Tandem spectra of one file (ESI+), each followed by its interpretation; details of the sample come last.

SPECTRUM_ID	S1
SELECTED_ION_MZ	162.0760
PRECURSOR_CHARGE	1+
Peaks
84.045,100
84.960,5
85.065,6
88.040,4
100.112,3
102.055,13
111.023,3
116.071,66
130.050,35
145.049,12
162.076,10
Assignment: C6H12NO4+; most likely C6H11NO4 as [M+H]+. No structure assigned. Retention 47 s.
Assigned peaks: 84.045 C4H6NO+ (C2H6O3 lost); 85.065 C5H9O+ (CH3NO3 lost); 102.055 C4H8NO2+ (C2H4O2 lost); 116.071 C5H10NO2+ (CH2O2 lost); 130.050 C5H8NO3+ (CH4O lost); 145.049 C6H9O4+ (NH3 lost); 162.076 C6H12NO4+ (precursor)

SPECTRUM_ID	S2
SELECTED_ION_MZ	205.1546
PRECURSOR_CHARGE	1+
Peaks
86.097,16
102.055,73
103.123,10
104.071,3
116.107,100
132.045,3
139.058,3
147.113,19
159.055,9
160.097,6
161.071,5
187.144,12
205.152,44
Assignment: Composition C9H21N2O3+; not identified further. Retention 49 s.
Assigned peaks: 86.097 C5H12N+; 102.055 C4H8NO2+; 103.123 C5H15N2+; 116.107 C6H14NO+ (C3H7NO2 lost); 147.113 C6H15N2O2+ (C3H6O lost); 160.097 C7H14NO3+ (C2H7N lost); 187.144 C9H19N2O2+ (H2O lost); 205.152 C9H21N2O3+ (precursor)

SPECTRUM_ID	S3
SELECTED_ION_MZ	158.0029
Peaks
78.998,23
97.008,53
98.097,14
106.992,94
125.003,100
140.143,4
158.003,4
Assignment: Not annotated. Retention 52 s.

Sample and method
Source given for the study: environmental samples
MS platform: Q Exactive
Study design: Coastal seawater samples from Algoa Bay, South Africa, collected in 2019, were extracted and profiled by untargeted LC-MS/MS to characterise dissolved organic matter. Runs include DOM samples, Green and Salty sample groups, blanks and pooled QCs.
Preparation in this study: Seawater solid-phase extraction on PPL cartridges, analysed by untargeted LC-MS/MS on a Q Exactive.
Extract: PPL solid-phase extraction
Material: coastal sea water DOM
Data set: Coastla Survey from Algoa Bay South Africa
